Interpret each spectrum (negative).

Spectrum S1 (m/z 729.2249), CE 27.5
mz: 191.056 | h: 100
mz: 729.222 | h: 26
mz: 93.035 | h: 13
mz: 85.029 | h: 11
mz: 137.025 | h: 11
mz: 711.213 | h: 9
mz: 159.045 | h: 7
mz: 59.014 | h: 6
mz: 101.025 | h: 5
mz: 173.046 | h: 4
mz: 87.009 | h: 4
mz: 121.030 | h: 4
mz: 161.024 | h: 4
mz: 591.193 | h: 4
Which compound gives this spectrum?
C32H41O19-; most likely C32H42O19 as [M-H]-. No structure assigned. (p = 0.96).
Annotated peaks: 59.014 = C2H3O2-; 85.029 = C4H5O2-; 93.035 = C6H5O-; 101.025 = C4H5O3-; 137.025 = C7H5O3-; 159.045 = C10H7O2-; 173.046 = C7H9O5-; 191.056 = C7H11O6-; 729.222 = C32H41O19- (precursor)

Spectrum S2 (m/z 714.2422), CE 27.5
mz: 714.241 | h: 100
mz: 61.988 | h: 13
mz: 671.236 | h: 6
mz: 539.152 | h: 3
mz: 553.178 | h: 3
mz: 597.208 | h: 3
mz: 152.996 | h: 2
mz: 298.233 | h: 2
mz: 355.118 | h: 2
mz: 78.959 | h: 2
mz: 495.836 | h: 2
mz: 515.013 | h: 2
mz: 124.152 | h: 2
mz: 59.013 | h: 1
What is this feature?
Not annotated.

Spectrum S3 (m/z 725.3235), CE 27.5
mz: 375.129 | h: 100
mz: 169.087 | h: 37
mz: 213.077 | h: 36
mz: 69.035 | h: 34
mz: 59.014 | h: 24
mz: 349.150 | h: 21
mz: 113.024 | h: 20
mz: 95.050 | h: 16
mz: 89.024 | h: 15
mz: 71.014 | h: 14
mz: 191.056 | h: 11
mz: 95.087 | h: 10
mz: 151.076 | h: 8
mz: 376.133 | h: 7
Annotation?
Best ion formula, uncertain: C32H53O18-. (p = 0.60).
Annotated peaks: 59.014 = C2H3O2-; 69.035 = C4H5O-; 71.014 = C3H3O2-; 89.024 = C3H5O3-; 95.050 = C6H7O-; 95.087 = C7H11-; 113.024 = C5H5O3-; 151.076 = C9H11O2-; 169.087 = C9H13O3-; 191.056 = C7H11O6-; 213.077 = C10H13O5-; 349.150 = C15H25O9-; 375.129 = C16H23O10-

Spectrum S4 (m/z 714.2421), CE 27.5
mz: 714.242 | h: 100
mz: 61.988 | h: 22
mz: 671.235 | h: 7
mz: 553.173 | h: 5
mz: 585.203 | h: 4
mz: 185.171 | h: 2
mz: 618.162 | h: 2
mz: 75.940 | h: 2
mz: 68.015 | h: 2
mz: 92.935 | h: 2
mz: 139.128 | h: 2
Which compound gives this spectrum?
No annotation.

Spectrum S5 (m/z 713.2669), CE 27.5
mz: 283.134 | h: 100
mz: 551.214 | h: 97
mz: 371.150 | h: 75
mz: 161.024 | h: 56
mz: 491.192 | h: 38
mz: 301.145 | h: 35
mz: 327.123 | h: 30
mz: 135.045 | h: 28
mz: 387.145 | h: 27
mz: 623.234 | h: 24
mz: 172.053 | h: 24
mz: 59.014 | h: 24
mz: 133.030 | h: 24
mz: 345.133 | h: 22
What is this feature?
C33H45O17-; most likely C33H46O17 as [M-H]-. No structure assigned. (p = 0.90).
Annotated peaks: 59.014 = C2H3O2-; 133.030 = C8H5O2-; 135.045 = C8H7O2-; 161.024 = C9H5O3-; 172.053 = C11H8O2-•; 283.134 = C18H19O3-; 301.145 = C18H21O4-; 327.123 = C19H19O5-; 371.150 = C21H23O6-; 387.145 = C21H23O7-; 491.192 = C25H31O10-; 551.214 = C27H35O12-; 623.234 = C30H39O14- (loss of C3H6O3)

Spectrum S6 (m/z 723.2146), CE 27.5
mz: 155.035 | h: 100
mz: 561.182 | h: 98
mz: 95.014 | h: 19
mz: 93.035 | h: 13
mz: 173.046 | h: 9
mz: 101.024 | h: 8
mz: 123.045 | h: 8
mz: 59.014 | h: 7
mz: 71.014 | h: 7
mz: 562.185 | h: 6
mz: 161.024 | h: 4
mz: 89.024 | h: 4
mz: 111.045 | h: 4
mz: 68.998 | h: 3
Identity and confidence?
C33H39O18-; most likely C33H40O18 as [M-H]-. No structure assigned. (p = 0.93).
Annotated peaks: 59.014 = C2H3O2-; 71.014 = C3H3O2-; 93.035 = C6H5O-; 95.014 = C5H3O2-; 101.024 = C4H5O3-; 123.045 = C7H7O2-; 155.035 = C7H7O4-; 173.046 = C7H9O5-; 561.182 = C24H33O15-

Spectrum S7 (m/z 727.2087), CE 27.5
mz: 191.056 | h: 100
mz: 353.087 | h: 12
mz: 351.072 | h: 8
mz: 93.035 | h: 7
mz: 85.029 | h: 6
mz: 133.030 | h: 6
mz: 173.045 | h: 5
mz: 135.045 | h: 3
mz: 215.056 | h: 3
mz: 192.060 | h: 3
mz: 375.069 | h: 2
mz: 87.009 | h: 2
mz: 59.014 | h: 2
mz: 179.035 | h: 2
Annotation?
Level 4: C32H40O19 | [M-H]-.
Annotated peaks: 85.029 = C4H5O2-; 93.035 = C6H5O-; 133.030 = C8H5O2-; 173.045 = C7H9O5-; 191.056 = C7H11O6-; 351.072 = C16H15O9-; 353.087 = C16H17O9-

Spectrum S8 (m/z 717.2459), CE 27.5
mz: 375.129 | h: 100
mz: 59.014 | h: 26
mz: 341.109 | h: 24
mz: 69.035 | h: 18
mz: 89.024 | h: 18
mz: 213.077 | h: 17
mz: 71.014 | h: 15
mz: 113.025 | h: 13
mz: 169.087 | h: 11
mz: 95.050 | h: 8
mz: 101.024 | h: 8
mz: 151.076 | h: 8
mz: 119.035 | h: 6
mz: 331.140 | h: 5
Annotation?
Formula only (level 4): ion C28H45O21-; adduct uncertain.
Annotated peaks: 59.014 = C2H3O2-; 69.035 = C4H5O-; 71.014 = C3H3O2-; 89.024 = C3H5O3-; 95.050 = C6H7O-; 101.024 = C4H5O3-; 113.025 = C5H5O3-; 119.035 = C4H7O4-; 151.076 = C9H11O2-; 169.087 = C9H13O3-; 213.077 = C10H13O5-; 331.140 = C15H23O8-; 341.109 = C12H21O11-; 375.129 = C16H23O10-

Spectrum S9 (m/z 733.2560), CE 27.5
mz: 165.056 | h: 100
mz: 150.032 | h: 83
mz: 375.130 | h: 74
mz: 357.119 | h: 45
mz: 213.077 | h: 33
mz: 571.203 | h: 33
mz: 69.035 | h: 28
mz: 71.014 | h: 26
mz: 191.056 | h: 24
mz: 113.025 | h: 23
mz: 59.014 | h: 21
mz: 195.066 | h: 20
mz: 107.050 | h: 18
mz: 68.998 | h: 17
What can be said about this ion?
Best ion formula, uncertain: C32H45O19-. (p = 0.85).
Annotated peaks: 59.014 = C2H3O2-; 68.998 = C3HO2-; 69.035 = C4H5O-; 71.014 = C3H3O2-; 107.050 = C7H7O-; 113.025 = C5H5O3-; 150.032 = C8H6O3-•; 165.056 = C9H9O3-; 191.056 = C7H11O6-; 195.066 = C10H11O4-; 213.077 = C10H13O5-; 357.119 = C16H21O9-; 375.130 = C16H23O10-; 571.203 = C26H35O14-

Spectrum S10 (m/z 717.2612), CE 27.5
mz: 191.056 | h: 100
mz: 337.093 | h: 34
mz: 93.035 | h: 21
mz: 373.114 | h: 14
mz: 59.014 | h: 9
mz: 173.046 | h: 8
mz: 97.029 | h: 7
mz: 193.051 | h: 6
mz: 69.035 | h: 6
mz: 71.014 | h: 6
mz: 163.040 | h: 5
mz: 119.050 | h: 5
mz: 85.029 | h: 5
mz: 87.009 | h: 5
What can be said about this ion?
Formula only (level 4): ion C32H45O18-; adduct uncertain.
Annotated peaks: 59.014 = C2H3O2-; 69.035 = C4H5O-; 71.014 = C3H3O2-; 85.029 = C4H5O2-; 87.009 = C3H3O3-; 93.035 = C6H5O-; 97.029 = C5H5O2-; 119.050 = C8H7O-; 163.040 = C9H7O3-; 173.046 = C7H9O5-; 191.056 = C7H11O6-; 193.051 = C10H9O4-; 337.093 = C16H17O8-; 373.114 = C16H21O10-

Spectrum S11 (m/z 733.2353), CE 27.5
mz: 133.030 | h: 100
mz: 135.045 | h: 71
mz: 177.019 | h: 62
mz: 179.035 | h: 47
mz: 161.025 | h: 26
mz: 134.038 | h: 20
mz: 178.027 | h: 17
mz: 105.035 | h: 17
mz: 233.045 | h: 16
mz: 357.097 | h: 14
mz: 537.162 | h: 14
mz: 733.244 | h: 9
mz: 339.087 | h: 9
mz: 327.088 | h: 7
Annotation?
C35H41O17-; most likely C35H42O17 as [M-H]-. No structure assigned. (p = 0.98).
Annotated peaks: 105.035 = C7H5O-; 133.030 = C8H5O2-; 134.038 = C8H6O2-•; 135.045 = C8H7O2-; 161.025 = C9H5O3-; 177.019 = C9H5O4-; 178.027 = C9H6O4-•; 179.035 = C9H7O4-; 233.045 = C12H9O5-; 327.088 = C18H15O6-; 537.162 = C25H29O13-; 733.244 = C35H41O17- (precursor)

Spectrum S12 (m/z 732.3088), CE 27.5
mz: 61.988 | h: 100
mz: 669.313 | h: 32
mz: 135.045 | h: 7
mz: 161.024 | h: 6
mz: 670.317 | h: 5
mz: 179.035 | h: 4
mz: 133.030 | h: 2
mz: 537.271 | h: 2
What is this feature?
Formula only (level 4): ion C33H50NO17-; adduct uncertain.
Annotated peaks: 135.045 = C8H7O2-; 161.024 = C9H5O3-; 179.035 = C9H7O4-

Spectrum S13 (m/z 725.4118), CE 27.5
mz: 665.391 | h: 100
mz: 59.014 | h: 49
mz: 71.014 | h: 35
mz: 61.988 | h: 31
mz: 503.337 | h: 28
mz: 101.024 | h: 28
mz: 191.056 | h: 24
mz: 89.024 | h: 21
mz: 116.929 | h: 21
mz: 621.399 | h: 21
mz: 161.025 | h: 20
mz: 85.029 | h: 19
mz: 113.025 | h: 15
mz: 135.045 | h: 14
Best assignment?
The ion is C38H61O13-. (p = 1.00).
Annotated peaks: 59.014 = C2H3O2-; 71.014 = C3H3O2-; 85.029 = C4H5O2-; 89.024 = C3H5O3-; 101.024 = C4H5O3-; 113.025 = C5H5O3-; 135.045 = C8H7O2-; 161.025 = C9H5O3-; 191.056 = C7H11O6-; 665.391 = C36H57O11- (loss of C2H4O2)

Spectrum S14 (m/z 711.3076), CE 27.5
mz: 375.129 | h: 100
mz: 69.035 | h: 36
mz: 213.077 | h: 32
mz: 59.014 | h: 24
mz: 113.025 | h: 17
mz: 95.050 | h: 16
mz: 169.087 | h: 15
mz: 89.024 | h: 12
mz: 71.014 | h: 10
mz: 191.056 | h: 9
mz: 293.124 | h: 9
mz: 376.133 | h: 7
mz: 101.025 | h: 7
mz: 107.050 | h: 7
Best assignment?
The ion is best explained as C31H51O18-.
Annotated peaks: 59.014 = C2H3O2-; 69.035 = C4H5O-; 71.014 = C3H3O2-; 89.024 = C3H5O3-; 95.050 = C6H7O-; 101.025 = C4H5O3-; 107.050 = C7H7O-; 113.025 = C5H5O3-; 169.087 = C9H13O3-; 191.056 = C7H11O6-; 213.077 = C10H13O5-; 293.124 = C12H21O8-; 375.129 = C16H23O10-

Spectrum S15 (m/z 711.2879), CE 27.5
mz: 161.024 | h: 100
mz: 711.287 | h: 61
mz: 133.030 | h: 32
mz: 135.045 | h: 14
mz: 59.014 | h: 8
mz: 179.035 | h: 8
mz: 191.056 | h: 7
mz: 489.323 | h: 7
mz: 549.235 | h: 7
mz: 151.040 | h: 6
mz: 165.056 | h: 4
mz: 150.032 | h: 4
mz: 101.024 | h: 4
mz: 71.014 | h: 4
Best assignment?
C34H47O16-; most likely C34H48O16 as [M-H]-. No structure assigned. (p = 0.96).
Annotated peaks: 59.014 = C2H3O2-; 133.030 = C8H5O2-; 135.045 = C8H7O2-; 151.040 = C8H7O3-; 161.024 = C9H5O3-; 165.056 = C9H9O3-; 179.035 = C9H7O4-; 191.056 = C7H11O6-; 549.235 = C28H37O11-; 711.287 = C34H47O16- (precursor)

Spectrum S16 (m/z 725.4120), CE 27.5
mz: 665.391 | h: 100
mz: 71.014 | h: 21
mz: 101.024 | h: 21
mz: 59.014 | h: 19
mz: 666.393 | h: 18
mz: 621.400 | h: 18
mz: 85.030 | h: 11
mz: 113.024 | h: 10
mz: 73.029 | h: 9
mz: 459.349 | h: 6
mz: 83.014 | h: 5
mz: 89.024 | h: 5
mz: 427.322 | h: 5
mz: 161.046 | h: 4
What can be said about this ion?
C38H61O13-; most likely C36H58O11 as [M+CH3COO]-. No structure assigned. (p = 0.91).
Annotated peaks: 59.014 = C2H3O2-; 71.014 = C3H3O2-; 73.029 = C3H5O2-; 83.014 = C4H3O2-; 85.030 = C4H5O2-; 89.024 = C3H5O3-; 101.024 = C4H5O3-; 113.024 = C5H5O3-; 161.046 = C6H9O5-; 427.322 = C28H43O3-; 459.349 = C29H47O4-; 621.400 = C35H57O9-; 665.391 = C36H57O11- (loss of C2H4O2)

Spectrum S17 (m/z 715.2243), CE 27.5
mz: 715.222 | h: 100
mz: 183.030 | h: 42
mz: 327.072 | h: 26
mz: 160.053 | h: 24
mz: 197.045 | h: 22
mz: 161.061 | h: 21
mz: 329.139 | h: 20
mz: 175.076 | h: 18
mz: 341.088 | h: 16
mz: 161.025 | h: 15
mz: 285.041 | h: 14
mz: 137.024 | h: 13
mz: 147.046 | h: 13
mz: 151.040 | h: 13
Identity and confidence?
Best ion formula, uncertain: C35H39O16-. (p = 0.81).
Annotated peaks: 137.024 = C7H5O3-; 147.046 = C9H7O2-; 151.040 = C8H7O3-; 160.053 = C10H8O2-•; 161.025 = C9H5O3-; 161.061 = C10H9O2-; 175.076 = C11H11O2-; 183.030 = C8H7O5-; 197.045 = C9H9O5-; 285.041 = C15H9O6-; 327.072 = C14H15O9-; 341.088 = C15H17O9-; 715.222 = C35H39O16- (precursor)

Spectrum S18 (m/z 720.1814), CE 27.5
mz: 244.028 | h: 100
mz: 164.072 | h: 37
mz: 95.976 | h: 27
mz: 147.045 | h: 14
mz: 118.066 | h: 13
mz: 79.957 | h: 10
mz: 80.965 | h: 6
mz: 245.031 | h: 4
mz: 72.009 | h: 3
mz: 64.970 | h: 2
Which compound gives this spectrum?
No confident match or formula.

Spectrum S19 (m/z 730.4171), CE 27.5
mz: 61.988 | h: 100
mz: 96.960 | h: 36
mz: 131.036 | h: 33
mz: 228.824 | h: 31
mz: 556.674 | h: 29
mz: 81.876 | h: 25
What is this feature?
No annotation.

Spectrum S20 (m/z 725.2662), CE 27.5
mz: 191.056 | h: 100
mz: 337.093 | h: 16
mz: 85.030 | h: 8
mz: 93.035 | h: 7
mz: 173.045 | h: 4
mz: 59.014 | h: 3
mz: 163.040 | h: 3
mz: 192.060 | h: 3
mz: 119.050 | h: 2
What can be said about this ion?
Ion C34H45O17-; neutral C34H46O17, RDBE 12; structure open.
Annotated peaks: 85.030 = C4H5O2-; 93.035 = C6H5O-; 173.045 = C7H9O5-; 191.056 = C7H11O6-; 337.093 = C16H17O8-

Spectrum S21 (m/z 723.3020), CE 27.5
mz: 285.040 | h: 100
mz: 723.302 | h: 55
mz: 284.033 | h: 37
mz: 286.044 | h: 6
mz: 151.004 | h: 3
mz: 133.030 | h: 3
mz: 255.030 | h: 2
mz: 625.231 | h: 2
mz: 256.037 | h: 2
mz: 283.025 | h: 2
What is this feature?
Not annotated.

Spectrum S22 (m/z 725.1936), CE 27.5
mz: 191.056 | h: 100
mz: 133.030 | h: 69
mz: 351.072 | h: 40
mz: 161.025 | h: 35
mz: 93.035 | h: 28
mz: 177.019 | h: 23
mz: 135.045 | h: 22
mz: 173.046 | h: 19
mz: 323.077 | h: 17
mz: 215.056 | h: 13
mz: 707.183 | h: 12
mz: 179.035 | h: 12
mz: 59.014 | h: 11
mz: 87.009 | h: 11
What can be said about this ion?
Best ion formula, uncertain: C32H37O19-. (p = 0.78).
Annotated peaks: 59.014 = C2H3O2-; 87.009 = C3H3O3-; 93.035 = C6H5O-; 133.030 = C8H5O2-; 135.045 = C8H7O2-; 161.025 = C9H5O3-; 173.046 = C7H9O5-; 177.019 = C9H5O4-; 179.035 = C9H7O4-; 191.056 = C7H11O6-; 215.056 = C9H11O6-; 323.077 = C15H15O8-; 351.072 = C16H15O9-; 707.183 = C32H35O18- (loss of H2O)

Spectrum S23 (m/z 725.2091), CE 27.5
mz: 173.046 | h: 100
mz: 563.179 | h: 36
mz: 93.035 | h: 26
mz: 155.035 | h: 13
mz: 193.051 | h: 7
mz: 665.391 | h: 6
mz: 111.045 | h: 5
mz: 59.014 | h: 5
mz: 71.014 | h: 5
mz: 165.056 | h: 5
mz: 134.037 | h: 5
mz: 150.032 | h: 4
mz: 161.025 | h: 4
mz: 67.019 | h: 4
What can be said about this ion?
C36H37O16-; most likely C36H38O16 as [M-H]-. No structure assigned. (p = 0.84).
Annotated peaks: 59.014 = C2H3O2-; 71.014 = C3H3O2-; 93.035 = C6H5O-; 111.045 = C6H7O2-; 155.035 = C7H7O4-; 161.025 = C9H5O3-; 165.056 = C9H9O3-; 173.046 = C7H9O5-; 193.051 = C10H9O4-; 563.179 = C27H31O13-

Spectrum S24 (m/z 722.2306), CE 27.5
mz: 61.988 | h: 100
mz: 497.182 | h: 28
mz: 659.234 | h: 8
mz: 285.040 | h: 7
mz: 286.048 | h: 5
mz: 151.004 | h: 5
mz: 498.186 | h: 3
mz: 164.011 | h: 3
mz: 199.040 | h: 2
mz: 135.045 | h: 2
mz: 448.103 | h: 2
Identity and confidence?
Unassigned.

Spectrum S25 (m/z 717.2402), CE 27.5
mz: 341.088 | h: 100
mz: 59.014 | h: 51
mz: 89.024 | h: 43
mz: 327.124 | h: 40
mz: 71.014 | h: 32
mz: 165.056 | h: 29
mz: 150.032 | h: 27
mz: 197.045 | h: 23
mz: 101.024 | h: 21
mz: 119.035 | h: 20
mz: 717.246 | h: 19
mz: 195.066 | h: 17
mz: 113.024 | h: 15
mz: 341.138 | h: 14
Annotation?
Best ion formula, uncertain: C35H41O16-. (p = 0.75).
Annotated peaks: 59.014 = C2H3O2-; 71.014 = C3H3O2-; 89.024 = C3H5O3-; 101.024 = C4H5O3-; 113.024 = C5H5O3-; 119.035 = C4H7O4-; 150.032 = C8H6O3-•; 165.056 = C9H9O3-; 195.066 = C10H11O4-; 197.045 = C9H9O5-; 327.124 = C19H19O5-; 341.088 = C15H17O9-; 717.246 = C35H41O16- (precursor)

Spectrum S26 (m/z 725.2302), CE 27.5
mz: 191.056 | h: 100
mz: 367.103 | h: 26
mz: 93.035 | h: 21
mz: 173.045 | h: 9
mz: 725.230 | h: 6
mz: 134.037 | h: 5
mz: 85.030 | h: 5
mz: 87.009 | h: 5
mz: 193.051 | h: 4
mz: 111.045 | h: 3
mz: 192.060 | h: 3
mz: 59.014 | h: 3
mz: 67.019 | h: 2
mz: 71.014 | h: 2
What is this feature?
C33H41O18-; most likely C33H42O18 as [M-H]-. No structure assigned. (p = 0.92).
Annotated peaks: 85.030 = C4H5O2-; 87.009 = C3H3O3-; 93.035 = C6H5O-; 173.045 = C7H9O5-; 191.056 = C7H11O6-; 367.103 = C17H19O9-; 725.230 = C33H41O18- (precursor)

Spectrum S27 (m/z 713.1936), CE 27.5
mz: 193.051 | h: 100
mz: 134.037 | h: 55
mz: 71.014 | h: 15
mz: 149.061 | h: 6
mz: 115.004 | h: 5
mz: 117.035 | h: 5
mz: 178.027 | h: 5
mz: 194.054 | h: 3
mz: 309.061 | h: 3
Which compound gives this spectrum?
The ion is C31H37O19-. (p = 0.97).
Annotated peaks: 71.014 = C3H3O2-; 115.004 = C4H3O4-; 117.035 = C8H5O-; 134.037 = C8H6O2-•; 149.061 = C9H9O2-; 193.051 = C10H9O4-

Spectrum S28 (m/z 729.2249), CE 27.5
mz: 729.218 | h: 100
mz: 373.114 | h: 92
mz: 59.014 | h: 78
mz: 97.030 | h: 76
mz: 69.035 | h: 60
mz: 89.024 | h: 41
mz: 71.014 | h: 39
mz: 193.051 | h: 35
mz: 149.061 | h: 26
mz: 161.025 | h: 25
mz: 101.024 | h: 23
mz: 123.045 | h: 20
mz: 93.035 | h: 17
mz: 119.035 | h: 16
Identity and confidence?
Not annotated.

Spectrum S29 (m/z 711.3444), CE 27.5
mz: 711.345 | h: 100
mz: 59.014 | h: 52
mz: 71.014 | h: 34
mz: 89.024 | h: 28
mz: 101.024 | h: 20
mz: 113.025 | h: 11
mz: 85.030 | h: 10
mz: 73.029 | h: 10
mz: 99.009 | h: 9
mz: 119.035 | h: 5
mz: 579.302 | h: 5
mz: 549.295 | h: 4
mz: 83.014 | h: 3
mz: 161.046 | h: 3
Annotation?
The ion is C32H55O17-. (p = 0.99).
Annotated peaks: 59.014 = C2H3O2-; 71.014 = C3H3O2-; 73.029 = C3H5O2-; 83.014 = C4H3O2-; 85.030 = C4H5O2-; 89.024 = C3H5O3-; 99.009 = C4H3O3-; 101.024 = C4H5O3-; 113.025 = C5H5O3-; 119.035 = C4H7O4-; 161.046 = C6H9O5-; 579.302 = C27H47O13-; 711.345 = C32H55O17- (precursor)

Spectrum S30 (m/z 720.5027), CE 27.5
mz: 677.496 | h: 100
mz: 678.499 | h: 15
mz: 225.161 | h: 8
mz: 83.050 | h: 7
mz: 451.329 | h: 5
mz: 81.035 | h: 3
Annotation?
Unassigned.

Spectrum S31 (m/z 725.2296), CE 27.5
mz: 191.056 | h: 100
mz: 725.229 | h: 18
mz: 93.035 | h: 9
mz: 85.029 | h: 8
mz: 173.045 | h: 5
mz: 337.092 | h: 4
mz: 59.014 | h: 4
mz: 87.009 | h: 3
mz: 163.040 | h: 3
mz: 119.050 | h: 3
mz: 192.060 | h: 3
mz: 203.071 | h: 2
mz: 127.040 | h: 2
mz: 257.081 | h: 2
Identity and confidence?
C33H41O18-; most likely C33H42O18 as [M-H]-. No structure assigned. (p = 0.93).
Annotated peaks: 85.029 = C4H5O2-; 93.035 = C6H5O-; 173.045 = C7H9O5-; 191.056 = C7H11O6-; 725.229 = C33H41O18- (precursor)

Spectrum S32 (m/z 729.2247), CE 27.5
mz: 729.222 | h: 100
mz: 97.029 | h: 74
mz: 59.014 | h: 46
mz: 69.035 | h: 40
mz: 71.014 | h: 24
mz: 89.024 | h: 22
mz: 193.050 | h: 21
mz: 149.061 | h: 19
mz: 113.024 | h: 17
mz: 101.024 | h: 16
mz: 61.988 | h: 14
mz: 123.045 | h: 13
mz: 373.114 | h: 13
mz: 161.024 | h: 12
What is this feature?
The ion is C32H41O19-. (p = 0.95).
Annotated peaks: 59.014 = C2H3O2-; 69.035 = C4H5O-; 71.014 = C3H3O2-; 89.024 = C3H5O3-; 97.029 = C5H5O2-; 101.024 = C4H5O3-; 113.024 = C5H5O3-; 123.045 = C7H7O2-; 149.061 = C9H9O2-; 161.024 = C9H5O3-; 193.050 = C10H9O4-; 373.114 = C16H21O10-; 729.222 = C32H41O19- (precursor)

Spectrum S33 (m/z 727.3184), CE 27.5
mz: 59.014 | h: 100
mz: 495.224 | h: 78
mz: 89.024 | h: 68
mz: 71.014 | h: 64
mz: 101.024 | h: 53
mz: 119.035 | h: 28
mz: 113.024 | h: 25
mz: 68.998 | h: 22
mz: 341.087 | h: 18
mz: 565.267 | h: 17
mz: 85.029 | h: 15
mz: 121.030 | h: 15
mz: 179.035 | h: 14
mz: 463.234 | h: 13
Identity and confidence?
The ion is C35H51O16-. (p = 0.98).
Annotated peaks: 59.014 = C2H3O2-; 68.998 = C3HO2-; 71.014 = C3H3O2-; 85.029 = C4H5O2-; 89.024 = C3H5O3-; 101.024 = C4H5O3-; 113.024 = C5H5O3-; 119.035 = C4H7O4-; 121.030 = C7H5O2-; 179.035 = C9H7O4-; 463.234 = C25H35O8-; 495.224 = C25H35O10-; 565.267 = C29H41O11-
